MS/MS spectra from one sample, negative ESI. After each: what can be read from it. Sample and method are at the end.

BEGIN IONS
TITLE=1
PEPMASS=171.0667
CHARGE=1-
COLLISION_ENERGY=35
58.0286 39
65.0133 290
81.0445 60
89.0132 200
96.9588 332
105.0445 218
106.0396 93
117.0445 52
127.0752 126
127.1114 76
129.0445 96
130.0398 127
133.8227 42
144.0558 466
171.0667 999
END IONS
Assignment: Composition C9H7N4-; not identified further. Possibly formed in the source. Confidence 0.91. RT = 0.4 min.
Peaks: 65.0133 = C3HN2- | 105.0445 = C6H5N2- loss of C3H2N2 | 106.0396 = C5H4N3- loss of C4H3N | 117.0445 = C7H5N2- loss of C2H2N2 | 129.0445 = C8H5N2- loss of CH2N2 | 130.0398 = C7H4N3- loss of C2H3N | 144.0558 = C8H6N3- loss of HCN | 171.0667 = C9H7N4- precursor

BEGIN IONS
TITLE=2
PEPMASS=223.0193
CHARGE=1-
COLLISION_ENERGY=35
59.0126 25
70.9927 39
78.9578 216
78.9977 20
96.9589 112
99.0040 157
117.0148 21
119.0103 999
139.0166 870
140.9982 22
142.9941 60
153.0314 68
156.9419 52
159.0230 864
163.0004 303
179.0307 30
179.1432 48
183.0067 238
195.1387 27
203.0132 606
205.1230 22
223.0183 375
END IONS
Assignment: Tentative composition C6H5F6O2-. Confidence 0.82. RT = 1.5 min.
Peaks: 99.0040 = C5HF2- | 119.0103 = C5H2F3- | 139.0166 = C5H3F4- loss of CH2F2O2 | 153.0314 = C6H5F4- loss of F2O2 | 159.0230 = C5H4F5- loss of CHFO2 | 223.0183 = C6H5F6O2- precursor

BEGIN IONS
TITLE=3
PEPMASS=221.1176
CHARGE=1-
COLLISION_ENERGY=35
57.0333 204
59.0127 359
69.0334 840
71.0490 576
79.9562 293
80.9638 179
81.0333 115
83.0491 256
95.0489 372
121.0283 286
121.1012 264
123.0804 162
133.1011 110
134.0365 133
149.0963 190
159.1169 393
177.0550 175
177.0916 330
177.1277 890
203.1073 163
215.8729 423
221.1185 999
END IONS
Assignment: Composition C13H17O3-; not identified further. Confidence 0.92. RT = 1.7 min.
Peaks: 57.0333 = C3H5O- | 59.0127 = C2H3O2- | 69.0334 = C4H5O- | 71.0490 = C4H7O- | 81.0333 = C5H5O- | 83.0491 = C5H7O- | 95.0489 = C6H7O- | 121.0283 = C7H5O2- | 121.1012 = C9H13- | 123.0804 = C8H11O- loss of C5H6O2 | 133.1011 = C10H13- loss of C3H4O3 | 134.0365 = C8H6O2-• | 149.0963 = C10H13O- loss of C3H4O2 | 159.1169 = C12H15- loss of CH2O3 | 177.0550 = C10H9O3- loss of C3H8 | 177.1277 = C12H17O- loss of CO2 | 221.1185 = C13H17O3- precursor

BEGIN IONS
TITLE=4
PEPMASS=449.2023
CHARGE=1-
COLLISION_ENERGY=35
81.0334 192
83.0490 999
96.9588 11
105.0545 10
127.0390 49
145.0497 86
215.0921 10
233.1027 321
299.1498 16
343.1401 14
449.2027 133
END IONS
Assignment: C20H33O11-; most likely C20H34O11 as [M-H]-. No structure assigned. Confidence 0.91. RT = 1.7 min.
Chance of each structure for C20H34O11 [M-H]-: O=C(O)CCCCC(=O)OCCOCCOC(=O)CCCCC(=O)OCCOCCO (in silico) (16%) | O=C(O)CCCCC(=O)OCCOCCOCCOCCOC(=O)CCCCC(=O)O (3%) | not listed (81%)
Peaks: 81.0334 = C5H5O- | 83.0490 = C5H7O- | 127.0390 = C6H7O3- | 145.0497 = C6H9O4- | 449.2027 = C20H33O11- precursor

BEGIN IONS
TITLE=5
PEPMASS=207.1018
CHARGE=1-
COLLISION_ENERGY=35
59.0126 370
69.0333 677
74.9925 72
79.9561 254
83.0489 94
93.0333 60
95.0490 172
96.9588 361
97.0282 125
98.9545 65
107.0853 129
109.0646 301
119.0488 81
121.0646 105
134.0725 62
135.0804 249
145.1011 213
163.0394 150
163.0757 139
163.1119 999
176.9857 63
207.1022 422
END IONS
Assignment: Tentative composition C12H15O3-. This ion alone may not settle the call. Confidence 0.64. RT = 1.8 min.
Peaks: 59.0126 = C2H3O2- | 69.0333 = C4H5O- | 83.0489 = C5H7O- | 93.0333 = C6H5O- | 95.0490 = C6H7O- | 97.0282 = C5H5O2- | 107.0853 = C8H11- | 109.0646 = C7H9O- loss of C5H6O2 | 119.0488 = C8H7O- loss of C4H8O2 | 121.0646 = C8H9O- loss of C4H6O2 | 135.0804 = C9H11O- loss of C3H4O2 | 145.1011 = C11H13- loss of CH2O3 | 163.0394 = C9H7O3- loss of C3H8 | 163.0757 = C10H11O2- loss of C2H4O | 163.1119 = C11H15O- loss of CO2 | 207.1022 = C12H15O3- precursor

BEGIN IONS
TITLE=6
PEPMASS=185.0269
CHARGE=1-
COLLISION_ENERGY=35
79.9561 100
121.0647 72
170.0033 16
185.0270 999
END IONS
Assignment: C8H9O3S-; most likely C8H10O3S as [M-H]-. No structure assigned. Likely class: Benzene and substituted derivatives. Confidence 0.91. RT = 2.0 min.
Chance of each structure for C8H10O3S [M-H]-: 2-ethylbenzenesulfonic acid, CCc1ccccc1S(=O)(=O)O (38%) | 4-ethylphenylsulfonic acid, CCc1ccc(S(=O)(=O)O)cc1 (13%) | not listed (49%)
Peaks: 121.0647 = C8H9O- loss of O2S | 170.0033 = C7H6O3S-• | 185.0270 = C8H9O3S- precursor

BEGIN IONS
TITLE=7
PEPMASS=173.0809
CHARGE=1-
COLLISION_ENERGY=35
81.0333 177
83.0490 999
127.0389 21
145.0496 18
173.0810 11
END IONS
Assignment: C8H13O4-; most likely C8H14O4 as [M-H]-. No structure assigned. Confidence 0.90. RT = 2.1 min.
Chance of each structure for C8H14O4 [M-H]-: Suberic acid, O=C(O)CCCCCCC(=O)O (12%) | 6-ethoxy-6-oxohexanoic acid, CCOC(=O)CCCCC(=O)O (5%) | not listed (83%)
Peaks: 81.0333 = C5H5O- loss of C3H8O3 | 83.0490 = C5H7O- loss of C3H6O3 | 173.0810 = C8H13O4- precursor

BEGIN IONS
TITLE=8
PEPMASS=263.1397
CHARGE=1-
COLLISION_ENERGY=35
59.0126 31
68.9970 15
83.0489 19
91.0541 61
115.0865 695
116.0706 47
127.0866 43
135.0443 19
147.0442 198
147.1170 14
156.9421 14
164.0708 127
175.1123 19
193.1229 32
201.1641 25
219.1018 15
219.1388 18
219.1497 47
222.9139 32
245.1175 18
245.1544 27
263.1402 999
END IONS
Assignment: [M-H]- of C14H20N2O3. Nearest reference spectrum Valylphenylalanine, CC(C)C(N)C(=O)NC(Cc1ccccc1)C(=O)O; the fit is partial, so an isomer is as likely. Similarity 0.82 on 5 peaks. RT = 2.2 min.
Peaks: 91.0541 = C7H7- | 115.0865 = C5H11N2O- | 147.0442 = C9H7O2- | 164.0708 = C9H10NO2- loss of C5H9NO | 263.1402 = C14H19N2O3- precursor

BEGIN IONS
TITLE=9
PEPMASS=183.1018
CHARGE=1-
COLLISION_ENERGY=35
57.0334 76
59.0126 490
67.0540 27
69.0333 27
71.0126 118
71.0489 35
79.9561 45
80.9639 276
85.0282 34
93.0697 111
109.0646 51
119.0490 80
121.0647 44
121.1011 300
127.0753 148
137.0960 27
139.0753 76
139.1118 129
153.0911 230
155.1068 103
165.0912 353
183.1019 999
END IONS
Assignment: Tentative composition C10H15O3-. Confidence 0.63. RT = 2.4 min.
Peaks: 57.0334 = C3H5O- | 59.0126 = C2H3O2- | 67.0540 = C5H7- | 69.0333 = C4H5O- | 71.0126 = C3H3O2- | 71.0489 = C4H7O- | 85.0282 = C4H5O2- loss of C6H10O | 93.0697 = C7H9- loss of C3H6O3 | 109.0646 = C7H9O- loss of C3H6O2 | 119.0490 = C8H7O- loss of C2H8O2 | 121.0647 = C8H9O- loss of C2H6O2 | 121.1011 = C9H13- loss of CH2O3 | 127.0753 = C7H11O2- loss of C3H4O | 137.0960 = C9H13O- loss of CH2O2 | 139.0753 = C8H11O2- loss of C2H4O | 139.1118 = C9H15O- loss of CO2 | 153.0911 = C9H13O2- loss of CH2O | 155.1068 = C9H15O2- loss of CO | 165.0912 = C10H13O2- loss of H2O | 183.1019 = C10H15O3- precursor

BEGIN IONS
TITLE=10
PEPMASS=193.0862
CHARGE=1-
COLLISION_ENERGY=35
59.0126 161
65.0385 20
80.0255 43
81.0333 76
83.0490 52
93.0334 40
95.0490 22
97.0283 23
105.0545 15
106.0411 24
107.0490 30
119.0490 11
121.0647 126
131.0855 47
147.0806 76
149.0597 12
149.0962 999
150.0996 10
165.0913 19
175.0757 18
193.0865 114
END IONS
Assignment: Tentative composition C11H13O3-. Confidence 0.68. RT = 2.4 min.
Peaks: 59.0126 = C2H3O2- | 81.0333 = C5H5O- | 83.0490 = C5H7O- | 93.0334 = C6H5O- | 121.0647 = C8H9O- loss of C3H4O2 | 131.0855 = C10H11- loss of CH2O3 | 147.0806 = C10H11O- loss of CH2O2 | 149.0962 = C10H13O- loss of CO2 | 193.0865 = C11H13O3- precursor

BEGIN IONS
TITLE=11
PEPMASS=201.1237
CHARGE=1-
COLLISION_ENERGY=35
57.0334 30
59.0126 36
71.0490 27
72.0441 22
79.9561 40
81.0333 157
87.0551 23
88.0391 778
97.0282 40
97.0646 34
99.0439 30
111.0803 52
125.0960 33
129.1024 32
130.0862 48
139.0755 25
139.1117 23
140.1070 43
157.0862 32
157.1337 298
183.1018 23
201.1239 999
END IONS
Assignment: C9H17N2O3-; most likely C9H18N2O3 as [M-H]-. No structure assigned. Confidence 0.94. RT = 2.4 min.
Peaks: 59.0126 = C2H3O2- | 81.0333 = C5H5O- | 88.0391 = C3H6NO2- | 97.0282 = C5H5O2- | 97.0646 = C6H9O- | 111.0803 = C7H11O- loss of C2H6N2O2 | 125.0960 = C8H13O- loss of CH4N2O2 | 129.1024 = C6H13N2O- loss of C3H4O2 | 130.0862 = C6H12NO2- loss of C3H5NO | 140.1070 = C8H14NO- loss of CH3NO2 | 157.0862 = C8H13O3- loss of CH4N2 | 157.1337 = C8H17N2O- loss of CO2 | 201.1239 = C9H17N2O3- precursor

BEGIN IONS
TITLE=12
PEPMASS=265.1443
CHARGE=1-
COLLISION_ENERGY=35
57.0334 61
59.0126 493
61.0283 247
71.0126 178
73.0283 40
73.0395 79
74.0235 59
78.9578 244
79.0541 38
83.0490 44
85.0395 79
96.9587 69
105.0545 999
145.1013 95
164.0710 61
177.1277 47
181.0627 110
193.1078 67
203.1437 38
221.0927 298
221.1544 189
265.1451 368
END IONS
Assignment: Composition C15H21O4-; not identified further. Confidence 0.96. RT = 2.4 min.
Peaks: 57.0334 = C3H5O- | 59.0126 = C2H3O2- | 61.0283 = C2H5O2- | 71.0126 = C3H3O2- | 73.0283 = C3H5O2- | 83.0490 = C5H7O- | 105.0545 = C4H9O3- | 145.1013 = C11H13- | 177.1277 = C12H17O- loss of C3H4O3 | 265.1451 = C15H21O4- precursor

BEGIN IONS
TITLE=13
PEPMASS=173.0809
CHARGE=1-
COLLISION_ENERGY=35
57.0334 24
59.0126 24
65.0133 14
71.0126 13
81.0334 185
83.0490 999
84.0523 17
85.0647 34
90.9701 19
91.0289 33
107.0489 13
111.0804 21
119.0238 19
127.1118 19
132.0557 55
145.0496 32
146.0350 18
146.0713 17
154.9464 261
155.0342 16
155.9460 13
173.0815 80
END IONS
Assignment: Composition C8H13O4-; not identified further. Confidence 0.91. RT = 2.5 min.
Peaks: 81.0334 = C5H5O- loss of C3H8O3 | 83.0490 = C5H7O- loss of C3H6O3 | 173.0815 = C8H13O4- precursor

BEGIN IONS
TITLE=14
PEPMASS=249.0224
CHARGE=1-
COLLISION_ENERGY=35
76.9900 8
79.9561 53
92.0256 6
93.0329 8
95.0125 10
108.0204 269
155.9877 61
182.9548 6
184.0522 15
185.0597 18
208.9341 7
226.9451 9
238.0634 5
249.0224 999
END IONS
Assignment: Putatively Bisphenol S (C12H10O4S, [M-H]-): O=S(=O)(c1ccc(O)cc1)c1ccc(O)cc1. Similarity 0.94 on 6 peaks. RT = 2.7 min.
Peaks: 93.0329 = C6H5O- | 95.0125 = C5H3O2- | 108.0204 = C6H4O2-• | 155.9877 = C6H4O3S-• | 185.0597 = C12H9O2- loss of O2S | 249.0224 = C12H9O4S- precursor

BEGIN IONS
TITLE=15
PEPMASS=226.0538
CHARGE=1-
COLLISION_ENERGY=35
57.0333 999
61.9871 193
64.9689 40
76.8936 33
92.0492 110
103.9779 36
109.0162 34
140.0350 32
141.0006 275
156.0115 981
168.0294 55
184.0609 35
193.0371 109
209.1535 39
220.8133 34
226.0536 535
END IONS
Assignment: Composition C10H12NO3S-; not identified further. Likely class: Benzene and substituted derivatives. Confidence 0.92. RT = 2.8 min.
Peaks: 57.0333 = C3H5O- | 64.9689 = HO2S- | 92.0492 = C6H6N- | 141.0006 = C6H5O2S- loss of C4H7NO | 156.0115 = C6H6NO2S- loss of C4H6O | 226.0536 = C10H12NO3S- precursor

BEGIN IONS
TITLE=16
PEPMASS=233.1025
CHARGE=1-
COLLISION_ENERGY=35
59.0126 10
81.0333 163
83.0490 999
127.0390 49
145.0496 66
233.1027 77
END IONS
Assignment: Tentative composition C10H17O6-. Confidence 0.72. RT = 2.9 min.
Chance of each structure for C10H18O6 [M-H]-: 6-[2-(2-hydroxyethoxy)ethoxy]-6-oxohexanoic acid, O=C(O)CCCCC(=O)OCCOCCO (16%) | 6-(2,4-dihydroxybutoxy)-6-oxohexanoic acid, O=C(O)CCCCC(=O)OCC(O)CCO (3%) | not listed (81%)
Peaks: 81.0333 = C5H5O- | 83.0490 = C5H7O- | 127.0390 = C6H7O3- | 145.0496 = C6H9O4- loss of C4H8O2 | 233.1027 = C10H17O6- precursor

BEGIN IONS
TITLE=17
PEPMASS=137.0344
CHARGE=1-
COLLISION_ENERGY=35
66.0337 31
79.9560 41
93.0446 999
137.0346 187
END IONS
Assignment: Composition C6H5N2O2-; not identified further. Confidence 0.91. RT = 4.1 min.
Peaks: 93.0446 = C5H5N2- loss of CO2 | 137.0346 = C6H5N2O2- precursor

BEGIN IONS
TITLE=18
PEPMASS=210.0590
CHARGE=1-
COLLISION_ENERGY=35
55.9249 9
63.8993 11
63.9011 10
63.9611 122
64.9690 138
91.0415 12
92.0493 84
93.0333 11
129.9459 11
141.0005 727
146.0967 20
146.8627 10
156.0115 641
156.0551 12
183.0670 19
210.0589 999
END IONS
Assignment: Tentative composition C10H12NO2S-. Likely class: Benzene and substituted derivatives. Confidence 0.64. RT = 4.4 min.
Chance of each structure for C10H13NO2S [M-H]-: N-but-3-enylbenzenesulfonamide, C=CCCNS(=O)(=O)c1ccccc1 (51%) | not listed (49%)
Peaks: 64.9690 = HO2S- | 92.0493 = C6H6N- | 141.0005 = C6H5O2S- loss of C4H7N | 156.0115 = C6H6NO2S- loss of C4H6 | 210.0589 = C10H12NO2S- precursor

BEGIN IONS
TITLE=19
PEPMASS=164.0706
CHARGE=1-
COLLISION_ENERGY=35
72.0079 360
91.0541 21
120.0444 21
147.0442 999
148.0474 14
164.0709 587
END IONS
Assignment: C9H11NO2, seen as [M-H]-; assigned to Phenylalanine, NC(Cc1ccccc1)C(=O)O. Confidence 0.97. RT = 6.8 min.
Chance of each structure for C9H11NO2 [M-H]-: Phenylalanine, NC(Cc1ccccc1)C(=O)O (97%) | not listed (3%)
Peaks: 72.0079 = C2H2NO2- loss of C7H8 | 147.0442 = C9H7O2- loss of NH3 | 164.0709 = C9H10NO2- precursor

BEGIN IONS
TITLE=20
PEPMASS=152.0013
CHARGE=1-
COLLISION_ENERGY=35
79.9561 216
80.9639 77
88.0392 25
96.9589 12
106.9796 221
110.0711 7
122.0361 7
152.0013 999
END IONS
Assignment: C3H6NO4S-; most likely C3H7NO4S as [M-H]-. No structure assigned. Likely class: Organic sulfonic acids and derivatives. Confidence 1.00. RT = 7.3 min.
Chance of each structure for C3H7NO4S [M-H]-: 2-formamidoethanesulfonic acid, O=CNCCS(=O)(=O)O (in silico) (19%) | not listed (81%)
Peaks: 80.9639 = HO3S- loss of C3H5NO | 88.0392 = C3H6NO2- loss of O2S | 96.9589 = HO4S- loss of C3H5N | 106.9796 = C2H3O3S- loss of CH3NO | 152.0013 = C3H6NO4S- precursor

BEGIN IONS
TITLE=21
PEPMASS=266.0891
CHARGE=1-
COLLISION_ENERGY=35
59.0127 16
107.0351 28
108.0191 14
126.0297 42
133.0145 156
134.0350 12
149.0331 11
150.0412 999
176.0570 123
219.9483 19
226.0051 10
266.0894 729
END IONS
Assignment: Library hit: 2'-Deoxyguanosine; C10H13N5O4; [M-H]-; Nc1nc2c(ncn2C2CC(O)C(CO)O2)c(=O)[nH]1. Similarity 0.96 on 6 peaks. RT = 8.1 min.
Peaks: 59.0127 = C2H3O2- | 107.0351 = C4H3N4- | 108.0191 = C4H2N3O- | 134.0350 = C6H4N3O- | 150.0412 = C5H4N5O- | 176.0570 = C7H6N5O- loss of C3H6O3 | 266.0894 = C10H12N5O4- precursor

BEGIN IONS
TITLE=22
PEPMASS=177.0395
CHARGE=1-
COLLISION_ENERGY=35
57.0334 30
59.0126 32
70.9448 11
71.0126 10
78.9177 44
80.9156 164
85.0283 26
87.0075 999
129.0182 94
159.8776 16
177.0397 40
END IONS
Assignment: C6H10O6, [M-H]-: 2-keto-3-deoxy-d-gluconic acid or an isomer (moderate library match). OC(=O)C(=O)CC(O)C(O)CO. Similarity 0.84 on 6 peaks. RT = 10.6 min.
Peaks: 57.0334 = C3H5O- | 59.0126 = C2H3O2- | 71.0126 = C3H3O2- | 85.0283 = C4H5O2- loss of C2H4O4 | 87.0075 = C3H3O3- loss of C3H6O3 | 129.0182 = C5H5O4- loss of CH4O2 | 177.0397 = C6H9O6- precursor

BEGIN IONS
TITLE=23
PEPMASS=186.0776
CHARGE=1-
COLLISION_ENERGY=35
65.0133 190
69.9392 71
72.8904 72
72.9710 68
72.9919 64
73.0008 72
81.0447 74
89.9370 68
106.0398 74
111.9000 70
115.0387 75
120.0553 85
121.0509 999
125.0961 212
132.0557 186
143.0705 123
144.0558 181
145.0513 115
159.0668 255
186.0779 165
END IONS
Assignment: C9H8N5-; most likely C9H9N5 as [M-H]-. No structure assigned. Confidence 0.91. RT = 11.6 min.
Peaks: 65.0133 = C3HN2- | 81.0447 = C4H5N2- | 106.0398 = C5H4N3- loss of C4H4N2 | 120.0553 = C6H6N3- loss of C3H2N2 | 121.0509 = C5H5N4- loss of C4H3N | 132.0557 = C7H6N3- loss of C2H2N2 | 144.0558 = C8H6N3- loss of CH2N2 | 145.0513 = C7H5N4- loss of C2H3N | 159.0668 = C8H7N4- loss of HCN | 186.0779 = C9H8N5- precursor

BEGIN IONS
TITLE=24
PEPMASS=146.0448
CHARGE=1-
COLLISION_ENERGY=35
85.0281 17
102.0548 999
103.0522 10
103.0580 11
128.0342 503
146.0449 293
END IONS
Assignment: C5H9NO4, seen as [M-H]-; assigned to glutamic acid, NC(CCC(=O)O)C(=O)O. Confidence 0.96. RT = 12.5 min.
Chance of each structure for C5H9NO4 [M-H]-: glutamic acid, NC(CCC(=O)O)C(=O)O (96%) | not listed (4%)
Peaks: 102.0548 = C4H8NO2- loss of CO2 | 128.0342 = C5H6NO3- loss of H2O | 146.0449 = C5H8NO4- precursor

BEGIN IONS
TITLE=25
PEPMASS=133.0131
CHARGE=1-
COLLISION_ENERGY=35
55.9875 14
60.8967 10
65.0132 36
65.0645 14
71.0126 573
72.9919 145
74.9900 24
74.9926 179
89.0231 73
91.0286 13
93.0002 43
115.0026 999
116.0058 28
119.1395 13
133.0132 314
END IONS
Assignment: Composition C4H5O5-; not identified further. Confidence 0.92. RT = 13.9 min.
Peaks: 71.0126 = C3H3O2- loss of CH2O3 | 72.9919 = C2HO3- loss of C2H4O2 | 89.0231 = C3H5O3- loss of CO2 | 115.0026 = C4H3O4- loss of H2O | 133.0132 = C4H5O5- precursor

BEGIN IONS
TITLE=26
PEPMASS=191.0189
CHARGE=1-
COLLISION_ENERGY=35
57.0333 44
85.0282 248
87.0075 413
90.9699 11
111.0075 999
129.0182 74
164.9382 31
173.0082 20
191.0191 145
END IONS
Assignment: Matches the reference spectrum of Citric acid. Formula C6H8O7, ion [M-H]-, structure O=C(O)CC(O)(CC(=O)O)C(=O)O. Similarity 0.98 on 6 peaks. RT = 15.1 min.
Peaks: 57.0333 = C3H5O- | 85.0282 = C4H5O2- | 87.0075 = C3H3O3- | 111.0075 = C5H3O3- loss of CH4O4 | 129.0182 = C5H5O4- loss of CH2O3 | 173.0082 = C6H5O6- loss of H2O | 191.0191 = C6H7O7- precursor

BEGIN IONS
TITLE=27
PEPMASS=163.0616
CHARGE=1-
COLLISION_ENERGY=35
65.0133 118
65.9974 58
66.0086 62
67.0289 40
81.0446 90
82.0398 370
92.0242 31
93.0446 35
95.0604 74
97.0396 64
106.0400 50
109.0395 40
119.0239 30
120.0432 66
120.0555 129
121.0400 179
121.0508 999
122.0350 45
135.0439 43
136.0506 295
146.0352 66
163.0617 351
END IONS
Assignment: C7H7N4O- fits the precursor and fragments; [M-H]- of C7H8N4O. Structure not assigned. RT = 16.4 min.
Peaks: 65.0133 = C3HN2- loss of C4H6N2O | 65.9974 = C3NO- loss of C4H7N3 | 81.0446 = C4H5N2- loss of C3H2N2O | 82.0398 = C3H4N3- loss of C4H3NO | 95.0604 = C5H7N2- loss of C2N2O | 97.0396 = C4H5N2O- loss of C3H2N2 | 106.0400 = C5H4N3- loss of C2H3NO | 120.0555 = C6H6N3- loss of HNCO | 121.0400 = C6H5N2O- loss of CH2N2 | 121.0508 = C5H5N4- loss of C2H2O | 122.0350 = C5H4N3O- loss of C2H3N | 136.0506 = C6H6N3O- loss of HCN | 146.0352 = C7H4N3O- loss of NH3 | 163.0617 = C7H7N4O- precursor

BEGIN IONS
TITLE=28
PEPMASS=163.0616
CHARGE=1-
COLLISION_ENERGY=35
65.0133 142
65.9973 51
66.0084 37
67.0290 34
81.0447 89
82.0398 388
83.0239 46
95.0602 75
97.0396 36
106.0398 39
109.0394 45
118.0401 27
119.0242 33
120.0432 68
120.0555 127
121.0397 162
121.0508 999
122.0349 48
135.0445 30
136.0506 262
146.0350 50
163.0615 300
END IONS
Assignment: Tentative composition C7H7N4O-. This ion alone may not settle the call. Confidence 0.63. RT = 16.8 min.
Peaks: 65.0133 = C3HN2- loss of C4H6N2O | 65.9973 = C3NO- loss of C4H7N3 | 81.0447 = C4H5N2- loss of C3H2N2O | 82.0398 = C3H4N3- loss of C4H3NO | 83.0239 = C3H3N2O- loss of C4H4N2 | 95.0602 = C5H7N2- loss of C2N2O | 109.0394 = C5H5N2O- loss of C2H2N2 | 120.0555 = C6H6N3- loss of HNCO | 121.0397 = C6H5N2O- loss of CH2N2 | 121.0508 = C5H5N4- loss of C2H2O | 122.0349 = C5H4N3O- loss of C2H3N | 136.0506 = C6H6N3O- loss of HCN | 146.0350 = C7H4N3O- loss of NH3 | 163.0615 = C7H7N4O- precursor

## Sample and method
Mass spectrometer: Q Exactive
Study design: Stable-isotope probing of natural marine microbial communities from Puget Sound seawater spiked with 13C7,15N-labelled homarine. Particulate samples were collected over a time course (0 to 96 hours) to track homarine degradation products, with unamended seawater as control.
Method: HILIC negative mode DDA
Treatment: 13C7,15N-labelled homarine
Time: 48 hours
Latitude and longitude as deposited: 48.15 N, 123.01 W
Dose: 90 nM
Setting: Puget Sound seawater, 8 m depth, summer
Material: marine particulate matter on filter
Dataset: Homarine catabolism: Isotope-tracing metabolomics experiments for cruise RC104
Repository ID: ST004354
